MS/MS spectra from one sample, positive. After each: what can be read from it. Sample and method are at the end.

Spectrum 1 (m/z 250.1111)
134.0468[24.30] = C5H4N5+ / 152.0592[4.20] / 165.0235[11.13] = C6H5N4S+ loss of C5H11N / 182.0497[100.00] = C6H8N5S+ loss of C5H8 / 183.0578[8.78] / 194.0529[7.71]
250.1141[4.82] = precursor
ID: C11H16N5S+; most likely C11H15N5S as [M+H]+. No structure assigned. Class: Imidazopyrimidines. Confidence 0.97. RT = 4.2 min.
Ranked candidates for C11H15N5S [M+H]+: N-(3-methylbut-2-enyl)-2-methylsulfanyl-7H-purin-6-amine, CSc1nc(NCC=C(C)C)c2[nH]cnc2n1: 0.34; none of these: 0.66

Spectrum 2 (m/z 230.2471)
124.0917[2.27] / 183.1587[1.43] / 212.2370[33.42] = C14H30N+ loss of H2O / 213.2404[6.91] / 230.2478[100.00] = precursor
ID: Composition C14H32NO+; not identified further. Confidence 0.95. RT = 4.9 min

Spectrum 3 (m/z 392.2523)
102.0956[4.21] / 207.1121[67.19] = C11H15N2O2+ / 208.1177[7.14] / 224.1399[57.52] = C11H18N3O2+ / 234.1278[4.43] / 290.1850[10.82] = C16H24N3O2+
291.1768[5.15] / 308.1951[100.00] = C16H26N3O3+ loss of C5H8O / 309.1976[11.78] / 374.2397[34.30] / 375.2385[7.76] / 392.2504[5.91]
ID: C21H34N3O4+; most likely C21H33N3O4 as [M+H]+. No structure assigned. Class: Benzene and substituted derivatives. Confidence 0.91. RT = 5.7 min.
Ranked candidates for C21H33N3O4 [M+H]+: CC(C)(C)C(=O)Nc1cc(NC(=O)C(C)(C)C)c(O)c(NC(=O)C(C)(C)C)c1 (in silico): 0.04; CC(C)CC(=O)Nc1cc(NC(=O)CC(C)C)c(O)c(NC(=O)CC(C)C)c1 (in silico): 0.04; CCCCC(=O)Nc1cc(NC(=O)CCCC)c(O)c(NC(=O)CCCC)c1 (in silico): 0.03; none of these: 0.89

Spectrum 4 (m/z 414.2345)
329.1702[6.39] / 396.2253[38.48] = C21H31N3NaO3+ loss of H2O / 397.2307[9.14] / 414.2347[100.00] = precursor
ID: C21H33N3NaO4+; most likely C21H33N3O4 as [M+Na]+. No structure assigned. Class: Benzene and substituted derivatives. Another ion of the same compound would help confirm this. Confidence 0.92. RT = 5.7 min

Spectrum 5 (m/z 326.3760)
109.1038[2.58] / 125.0725[2.07] / 133.1045[1.50] / 165.0970[1.52] / 184.2036[4.95] / 185.2054[1.63]
186.1881[1.88] / 186.2205[31.27] = C12H28N+ / 187.2261[2.53] / 205.9716[1.47] / 208.9711[1.47] / 216.0883[1.99]
225.1237[1.85] / 237.0838[1.61] / 287.1226[1.50] / 310.3180[1.50] / 326.3758[100.00] = precursor
ID: Didecyl-dimethylammonium, CCCCCCCCCC[N+](C)(C)CCCCCCCCCC or a close isomer (C22H48N, [M]+). Class: Organonitrogen compounds. Confidence 0.94. RT = 6.8 min.
Ranked candidates for C22H48N [M]+: Didecyl-dimethylammonium, CCCCCCCCCC[N+](C)(C)CCCCCCCCCC: 0.43; decyl-dimethyl-(8-methylnonyl)azanium, CCCCCCCCCC[N+](C)(C)CCCCCCCC(C)C: 0.04; none of these: 0.53

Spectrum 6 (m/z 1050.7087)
199.1808[17.96] / 201.1248[13.79] / 227.1760[38.75] = C12H23N2O2+ / 229.1177[24.74] / 245.1837[14.47] / 328.1850[30.22]
342.2010[19.52] / 360.2122[13.24] / 366.2626[31.15] / 384.2734[24.69] / 441.2694[57.71] / 442.2722[11.98]
455.2867[11.47] / 479.3476[26.59] / 497.3570[34.38] / 554.3542[20.47] / 592.4313[19.15] / 610.4411[31.27]
685.4505[100.00] / 686.4536[38.75] / 937.6271[11.62] / 1050.7101[52.49] = precursor
ID: Level 3: related to the [M+H]+ ion of Surfactin C, CC(C)CCCCCCCCCC1CC(=O)NC(CCC(=O)O)C(=O)NC(CC(C)C)C(=O)NC(CC(C)C)C(=O)NC(C(C)C)C(=O)NC(CC(=O)O)C(=O)NC(CC(C)C)C(=O)NC(CC(C)C)C(=O)O1, with +CH2 (+14.0157 Da). 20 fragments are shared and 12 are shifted. Ion C54H96N7O13+, neutral C54H95N7O13. Treat the relationship as a lead only. RT = 8.0 min

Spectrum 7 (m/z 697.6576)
164.0121[6.77] / 311.2957[4.82] = C20H39O2+ / 360.3222[100.00] = C22H43NNaO+ / 361.3244[26.10] / 523.4719[28.98] / 524.4722[12.33]
ID: Composition C44H86N2NaO2+; not identified further. Another ion of the same compound would help confirm this. Confidence 0.90. RT = 8.4 min

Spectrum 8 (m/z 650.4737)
95.0915[13.62] / 111.1168[10.14] = C8H15+ / 137.1375[13.94] / 149.1322[12.29] = C11H17+ / 181.0424[7.68] / 192.1407[8.09]
203.1632[8.20] = C11H23O3+ / 255.0456[7.79] / 268.2651[23.25] = C17H34NO+ / 299.1118[8.71] / 299.2492[8.09] / 331.1098[10.76]
363.1701[12.40] / 387.1731[12.40] / 439.2072[7.99] / 509.4539[100.00] = C32H61O4+ / 510.4600[24.90] / 537.2739[35.55]
538.2608[8.91] / 593.3483[10.14] / 594.3552[9.63] / 648.4666[9.33]
ID: Level 3: PE 29:0 | C34H68NO8P | [M+H]+. RT = 9.3 min

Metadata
Source: Bacillus subtilis
MS platform: maXis
Genotype: morphotype S
Strain: EA-CB0015
Title: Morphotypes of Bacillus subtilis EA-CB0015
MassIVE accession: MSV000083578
